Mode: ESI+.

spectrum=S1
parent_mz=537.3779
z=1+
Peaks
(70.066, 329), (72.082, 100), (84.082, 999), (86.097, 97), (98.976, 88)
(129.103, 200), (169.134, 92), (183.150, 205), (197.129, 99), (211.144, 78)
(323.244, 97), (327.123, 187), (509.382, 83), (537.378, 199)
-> Ion C27H49N6O5+, likely [M+H]+ of C27H48N6O5; structure open. Class: Carboxylic acids and derivatives. Retention 7.1 min.
Peak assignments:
537.378 = C27H49N6O5+ precursor
509.382 = C26H49N6O4+ (loss of CO)
323.244 = C17H31N4O2+
211.144 = C11H19N2O2+
197.129 = C10H17N2O2+
183.150 = C10H19N2O+
169.134 = C9H17N2O+
129.103 = C6H13N2O+
86.097 = C5H12N+
84.082 = C5H10N+
72.082 = C4H10N+
70.066 = C4H8N+

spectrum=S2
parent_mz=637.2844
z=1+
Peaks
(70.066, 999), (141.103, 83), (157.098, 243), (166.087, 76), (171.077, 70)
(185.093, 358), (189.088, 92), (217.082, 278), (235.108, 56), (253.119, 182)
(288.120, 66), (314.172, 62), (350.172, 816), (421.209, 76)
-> Ion C28H41N6O11+, likely [M+H]+ of C28H40N6O11; structure open. Class: Polypeptides. Retention 7.1 min.
Peak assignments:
350.172 = C17H24N3O5+
314.172 = C14H24N3O5+
288.120 = C11H18N3O6+
253.119 = C12H17N2O4+
235.108 = C12H15N2O3+
217.082 = C8H13N2O5+
189.088 = C7H13N2O4+
185.093 = C8H13N2O3+
171.077 = C7H11N2O3+
166.087 = C9H12NO2+
157.098 = C7H13N2O2+
141.103 = C7H13N2O+
70.066 = C4H8N+
Ranked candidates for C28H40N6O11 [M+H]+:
CC(NC(=O)C(CC(=O)O)NC(=O)C(N)C(C)O)C(=O)N1CCCC1C(=O)NC(CO)C(=O)NC(Cc1ccccc1)C(=O)O (in silico), p=0.15
none of these, p=0.85

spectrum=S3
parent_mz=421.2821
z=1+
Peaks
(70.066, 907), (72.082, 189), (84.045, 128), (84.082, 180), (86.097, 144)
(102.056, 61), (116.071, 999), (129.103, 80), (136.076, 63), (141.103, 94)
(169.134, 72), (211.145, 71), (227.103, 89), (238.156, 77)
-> Ion formula C22H37N4O4+; adduct and structure open. This ion alone may not settle the call. Retention 7.0 min.
Peak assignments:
238.156 = C12H20N3O2+
227.103 = C10H15N2O4+
211.145 = C11H19N2O2+
169.134 = C9H17N2O+
141.103 = C7H13N2O+
136.076 = C8H10NO+
129.103 = C6H13N2O+
116.071 = C5H10NO2+
102.056 = C4H8NO2+
86.097 = C5H12N+
84.082 = C5H10N+
84.045 = C4H6NO+
72.082 = C4H10N+
70.066 = C4H8N+

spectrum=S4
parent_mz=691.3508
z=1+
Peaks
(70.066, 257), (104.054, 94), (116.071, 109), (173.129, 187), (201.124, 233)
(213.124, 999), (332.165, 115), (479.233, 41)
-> Ion C33H51N6O8S+, likely [M+H]+ of C33H50N6O8S; structure open. Class: Polypeptides. Retention 7.1 min.
Peak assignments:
213.124 = C10H17N2O3+
201.124 = C9H17N2O3+
173.129 = C8H17N2O2+
116.071 = C5H10NO2+
104.054 = C4H10NS+
70.066 = C4H8N+
Ranked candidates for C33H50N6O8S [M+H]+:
CSCCC(NC(=O)C(NC(=O)C(N)C(C)O)C(C)C)C(=O)NC(Cc1ccccc1)C(=O)N1CCCC1C(=O)N1CCCC1C(=O)O (in silico), p=0.21
none of these, p=0.79

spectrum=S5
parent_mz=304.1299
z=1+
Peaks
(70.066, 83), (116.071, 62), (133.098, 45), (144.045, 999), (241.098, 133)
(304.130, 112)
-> Ion C15H18N3O4+, likely [M+H]+ of C15H17N3O4; structure open. Class: Carboxylic acids and derivatives. Retention 7.1 min.
Peak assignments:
304.130 = C15H18N3O4+ precursor
241.098 = C14H13N2O2+ (loss of CH5NO2)
144.045 = C9H6NO+
133.098 = C5H13N2O2+
116.071 = C5H10NO2+
70.066 = C4H8N+
Ranked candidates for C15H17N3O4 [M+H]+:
NC(CCCNC(=O)C(=O)c1c[nH]c2ccccc12)C(=O)O (in silico), p=0.21
none of these, p=0.79

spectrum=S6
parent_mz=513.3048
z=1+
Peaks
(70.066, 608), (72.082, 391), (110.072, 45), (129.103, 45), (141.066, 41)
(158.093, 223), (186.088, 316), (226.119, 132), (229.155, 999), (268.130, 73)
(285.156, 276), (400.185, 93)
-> Ion C23H41N6O7+, likely [M+H]+ of C23H40N6O7; structure open. Retention 7.0 min.
Peak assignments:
400.185 = C16H26N5O7+
285.156 = C12H21N4O4+
268.130 = C12H18N3O4+
229.155 = C11H21N2O3+
226.119 = C10H16N3O3+
186.088 = C7H12N3O3+
158.093 = C6H12N3O2+
141.066 = C6H9N2O2+
129.103 = C6H13N2O+
110.072 = C5H8N3+
72.082 = C4H10N+
70.066 = C4H8N+
Ranked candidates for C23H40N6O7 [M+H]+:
CCC(C)C(NC(=O)C1CCCN1C(=O)C(NC(=O)C(C)NC(=O)C(N)CC(N)=O)C(C)C)C(=O)O (in silico), p=0.10
CC(C)CC(NC(=O)C1CCCN1C(=O)C(NC(=O)C(C)NC(=O)C(N)CC(N)=O)C(C)C)C(=O)O (in silico), p=0.04
none of these, p=0.86

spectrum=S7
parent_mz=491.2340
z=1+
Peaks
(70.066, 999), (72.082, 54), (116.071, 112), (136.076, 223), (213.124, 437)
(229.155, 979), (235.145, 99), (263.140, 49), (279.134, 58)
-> Ion C24H35N4O5S+, likely [M+H]+ of C24H34N4O5S; structure open. Class: Polypeptides. Retention 7.1 min.
Peak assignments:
279.134 = C14H19N2O4+
263.140 = C14H19N2O3+
235.145 = C13H19N2O2+
229.155 = C11H21N2O3+
213.124 = C10H17N2O3+
136.076 = C8H10NO+
116.071 = C5H10NO2+
72.082 = C4H10N+
70.066 = C4H8N+
Ranked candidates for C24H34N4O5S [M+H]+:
CSCCC(N)C(=O)NC(Cc1ccccc1)C(=O)N1CCCC1C(=O)N1CCCC1C(=O)O (in silico), p=0.19
none of these, p=0.81

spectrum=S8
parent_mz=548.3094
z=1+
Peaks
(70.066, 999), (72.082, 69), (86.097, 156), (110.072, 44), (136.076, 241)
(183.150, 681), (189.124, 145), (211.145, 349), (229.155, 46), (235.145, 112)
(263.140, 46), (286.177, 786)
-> Ion formula C27H42N5O7+; adduct and structure open. Class: Polypeptides. Retention 7.0 min.
Peak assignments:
286.177 = C13H24N3O4+
263.140 = C14H19N2O3+
235.145 = C13H19N2O2+
229.155 = C11H21N2O3+
211.145 = C11H19N2O2+
189.124 = C8H17N2O3+
183.150 = C10H19N2O+
136.076 = C8H10NO+
110.072 = C5H8N3+
86.097 = C5H12N+
72.082 = C4H10N+
70.066 = C4H8N+

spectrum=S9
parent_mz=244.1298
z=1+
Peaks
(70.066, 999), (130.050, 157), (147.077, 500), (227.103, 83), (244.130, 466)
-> Ion formula C10H18N3O4+; adduct and structure open. Class: Carboxylic acids and derivatives. May be an in-source fragment. Retention 7.4 min.
Peak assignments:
244.130 = C10H18N3O4+ precursor
227.103 = C10H15N2O4+ (loss of NH3)
147.077 = C5H11N2O3+ (loss of C5H7NO)
130.050 = C5H8NO3+
70.066 = C4H8N+

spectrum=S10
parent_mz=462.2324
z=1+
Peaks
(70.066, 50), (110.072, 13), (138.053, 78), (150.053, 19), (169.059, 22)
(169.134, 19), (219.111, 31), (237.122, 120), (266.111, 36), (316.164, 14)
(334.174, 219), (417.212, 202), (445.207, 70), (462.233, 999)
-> Ion C20H33N5NaO6+, likely [M+Na]+ of C20H33N5O6; structure open. Class: Polypeptides. Retention 7.4 min.
Peak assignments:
462.233 = C20H33N5NaO6+ precursor
445.207 = C20H30N4NaO6+ (loss of NH3)
417.212 = C19H30N4NaO5+ (loss of CH3NO)
237.122 = C10H18N2NaO3+
219.111 = C10H16N2NaO2+
169.134 = C9H17N2O+
169.059 = C5H10N2NaO3+
150.053 = C6H9NNaO2+
138.053 = C5H9NNaO2+
110.072 = C5H8N3+
70.066 = C4H8N+
Ranked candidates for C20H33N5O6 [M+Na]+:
CC(C)C(NC(=O)C1CCCN1)C(=O)N1CCCC1C(=O)NC(CCC(N)=O)C(=O)O (in silico), p=0.13
none of these, p=0.87

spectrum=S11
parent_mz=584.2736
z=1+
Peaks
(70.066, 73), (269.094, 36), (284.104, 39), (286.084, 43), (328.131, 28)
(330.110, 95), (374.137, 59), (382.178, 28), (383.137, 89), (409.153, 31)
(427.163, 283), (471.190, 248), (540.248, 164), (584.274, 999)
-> Ion C24H43N5NaO8S+, likely [M+Na]+ of C24H43N5O8S; structure open. Retention 7.5 min.
Peak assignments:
584.274 = C24H43N5NaO8S+ precursor
540.248 = C22H39N5NaO7S+ (loss of C2H4O)
471.190 = C18H32N4NaO7S+
427.163 = C16H28N4NaO6S+
409.153 = C16H26N4NaO5S+
383.137 = C14H24N4NaO5S+
70.066 = C4H8N+

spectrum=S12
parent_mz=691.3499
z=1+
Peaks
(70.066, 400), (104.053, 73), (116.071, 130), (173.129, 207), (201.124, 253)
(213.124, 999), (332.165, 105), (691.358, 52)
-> Ion C33H51N6O8S+, likely [M+H]+ of C33H50N6O8S; structure open. Class: Polypeptides. Retention 7.4 min.
Peak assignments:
691.358 = C33H51N6O8S+ precursor
213.124 = C10H17N2O3+
201.124 = C9H17N2O3+
173.129 = C8H17N2O2+
116.071 = C5H10NO2+
104.053 = C4H10NS+
70.066 = C4H8N+
Ranked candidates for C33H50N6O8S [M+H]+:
CSCCC(NC(=O)C(NC(=O)C(N)C(C)O)C(C)C)C(=O)NC(Cc1ccccc1)C(=O)N1CCCC1C(=O)N1CCCC1C(=O)O (in silico), p=0.21
none of these, p=0.79

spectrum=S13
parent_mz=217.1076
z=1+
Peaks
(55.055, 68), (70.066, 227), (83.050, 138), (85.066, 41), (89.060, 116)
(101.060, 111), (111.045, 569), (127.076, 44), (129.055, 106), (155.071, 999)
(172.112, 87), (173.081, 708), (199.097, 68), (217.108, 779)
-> Level 4: C10H17O5+. Retention 7.3 min.
Peak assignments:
217.108 = C10H17O5+ precursor
199.097 = C10H15O4+ (loss of H2O)
173.081 = C8H13O4+ (loss of C2H4O)
155.071 = C8H11O3+ (loss of C2H6O2)
129.055 = C6H9O3+ (loss of C4H8O2)
127.076 = C7H11O2+ (loss of C3H6O3)
111.045 = C6H7O2+
101.060 = C5H9O2+
89.060 = C4H9O2+
85.066 = C5H9O+
83.050 = C5H7O+
55.055 = C4H7+

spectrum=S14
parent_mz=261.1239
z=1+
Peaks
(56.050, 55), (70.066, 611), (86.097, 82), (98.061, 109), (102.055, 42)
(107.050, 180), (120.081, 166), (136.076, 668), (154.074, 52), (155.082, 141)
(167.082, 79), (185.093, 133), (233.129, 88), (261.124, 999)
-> Ion formula C14H17N2O3+; adduct and structure open. Class: Carboxylic acids and derivatives. May be an in-source fragment. Retention 7.3 min.
Peak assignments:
261.124 = C14H17N2O3+ precursor
233.129 = C13H17N2O2+ (loss of CO)
185.093 = C8H13N2O3+ (loss of C6H4)
167.082 = C8H11N2O2+ (loss of C6H6O)
155.082 = C7H11N2O2+
136.076 = C8H10NO+
120.081 = C8H10N+
107.050 = C7H7O+
102.055 = C4H8NO2+
98.061 = C5H8NO+
86.097 = C5H12N+
70.066 = C4H8N+
56.050 = C3H6N+

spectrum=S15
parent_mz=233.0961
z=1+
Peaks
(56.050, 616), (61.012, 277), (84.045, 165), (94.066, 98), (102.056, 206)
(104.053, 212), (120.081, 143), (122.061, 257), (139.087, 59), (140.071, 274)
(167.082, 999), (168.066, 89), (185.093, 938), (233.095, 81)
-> Ion formula C9H17N2O3S+; adduct and structure open. Class: Carboxylic acids and derivatives. Retention 7.2 min.
Peak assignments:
233.095 = C9H17N2O3S+ precursor
185.093 = C8H13N2O3+ (loss of CH4S)
168.066 = C8H10NO3+ (loss of CH7NS)
167.082 = C8H11N2O2+ (loss of CH6OS)
140.071 = C7H10NO2+ (loss of C2H7NOS)
139.087 = C7H11N2O+ (loss of C2H6O2S)
122.061 = C7H8NO+
120.081 = C8H10N+
104.053 = C4H10NS+
102.056 = C4H8NO2+
94.066 = C6H8N+
84.045 = C4H6NO+
61.012 = C2H5S+
56.050 = C3H6N+
Ranked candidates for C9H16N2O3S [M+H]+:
CSCCC(N)C(=O)NC1(C(=O)O)CC1, p=0.34
none of these, p=0.66

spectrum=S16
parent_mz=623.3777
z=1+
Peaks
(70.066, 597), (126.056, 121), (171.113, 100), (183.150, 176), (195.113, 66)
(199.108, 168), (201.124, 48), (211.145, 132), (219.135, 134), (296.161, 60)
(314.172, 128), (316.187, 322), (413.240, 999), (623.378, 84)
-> Ion C30H51N6O8+, likely [M+H]+ of C30H50N6O8; structure open. Class: Polypeptides. Retention 7.3 min.
Peak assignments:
623.378 = C30H51N6O8+ precursor
413.240 = C19H33N4O6+
316.187 = C14H26N3O5+
314.172 = C14H24N3O5+
219.135 = C9H19N2O4+
211.145 = C11H19N2O2+
201.124 = C9H17N2O3+
199.108 = C9H15N2O3+
195.113 = C10H15N2O2+
183.150 = C10H19N2O+
171.113 = C8H15N2O2+
126.056 = C6H8NO2+
70.066 = C4H8N+
Ranked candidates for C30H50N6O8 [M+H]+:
CCC(C)C(NC(=O)C1CCCN1)C(=O)N1CCCC1C(=O)N1CCCC1C(=O)NC(C(=O)NC(C(=O)O)C(C)C)C(C)O (in silico), p=0.18
none of these, p=0.82

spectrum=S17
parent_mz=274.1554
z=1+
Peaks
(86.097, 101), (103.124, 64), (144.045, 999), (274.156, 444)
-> Ion C15H20N3O2+, likely [M+H]+ of C15H19N3O2; structure open. Class: Indoles and derivatives. Retention 7.2 min.
Peak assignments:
274.156 = C15H20N3O2+ precursor
144.045 = C9H6NO+
103.124 = C5H15N2+
86.097 = C5H12N+
Ranked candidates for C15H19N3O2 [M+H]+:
NCCCCCNC(=O)C(=O)c1c[nH]c2ccccc12 (in silico), p=0.23
none of these, p=0.77

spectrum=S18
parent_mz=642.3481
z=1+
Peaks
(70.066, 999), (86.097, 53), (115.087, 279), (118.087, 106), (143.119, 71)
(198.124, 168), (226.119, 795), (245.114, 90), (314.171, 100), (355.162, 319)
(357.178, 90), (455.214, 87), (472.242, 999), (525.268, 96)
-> Ion C28H48N7O10+, likely [M+H]+ of C28H47N7O10; structure open. Retention 7.1 min.
Peak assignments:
525.268 = C23H37N6O8+
472.242 = C20H34N5O8+
314.171 = C14H24N3O5+
245.114 = C10H17N2O5+
226.119 = C10H16N3O3+
198.124 = C9H16N3O2+
143.119 = C7H15N2O+
118.087 = C5H12NO2+
115.087 = C5H11N2O+
86.097 = C5H12N+
70.066 = C4H8N+

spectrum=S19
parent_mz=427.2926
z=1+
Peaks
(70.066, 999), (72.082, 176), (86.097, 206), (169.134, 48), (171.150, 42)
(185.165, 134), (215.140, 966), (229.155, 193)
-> Ion C21H39N4O5+, likely [M+H]+ of C21H38N4O5; structure open. Class: Polypeptides. Retention 7.2 min.
Peak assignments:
229.155 = C11H21N2O3+
215.140 = C10H19N2O3+
185.165 = C10H21N2O+
171.150 = C9H19N2O+
169.134 = C9H17N2O+
86.097 = C5H12N+
72.082 = C4H10N+
70.066 = C4H8N+
Ranked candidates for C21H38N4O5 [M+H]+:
CC(C)CC(NC(=O)C(N)C(C)C)C(=O)N1CCCC1C(=O)NC(C(=O)O)C(C)C, p=0.15
CCC(C)C(NC(=O)C(N)C(C)C)C(=O)N1CCCC1C(=O)NC(C(=O)O)C(C)C (in silico), p=0.07
none of these, p=0.78

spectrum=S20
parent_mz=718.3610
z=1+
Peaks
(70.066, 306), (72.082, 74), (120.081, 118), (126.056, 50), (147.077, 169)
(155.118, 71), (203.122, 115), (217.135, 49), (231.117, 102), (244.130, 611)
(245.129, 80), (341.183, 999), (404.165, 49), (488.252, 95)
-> Ion C34H52N7O8S+, likely [M+H]+ of C34H51N7O8S; structure open. Class: Polypeptides. Retention 7.4 min.
Peak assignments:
404.165 = C20H26N3O4S+
341.183 = C15H25N4O5+
245.129 = C14H17N2O2+
244.130 = C10H18N3O4+
217.135 = C13H17N2O+
203.122 = C9H19N2OS+
155.118 = C8H15N2O+
147.077 = C5H11N2O3+
126.056 = C6H8NO2+
120.081 = C8H10N+
72.082 = C4H10N+
70.066 = C4H8N+
Ranked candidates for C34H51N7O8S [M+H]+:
CSCCC(NC(=O)C(N)C(C)C)C(=O)NC(Cc1ccccc1)C(=O)N1CCCC1C(=O)N1CCCC1C(=O)NC(CCC(N)=O)C(=O)O, p=0.54
none of these, p=0.46

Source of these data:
Source: Rahnella aquatilis
MS platform: Q Exactive
Preparation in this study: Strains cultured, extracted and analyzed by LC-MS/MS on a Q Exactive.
Strain: DSM 4594
Data set: Tiny Earth JGI strains Batch 1
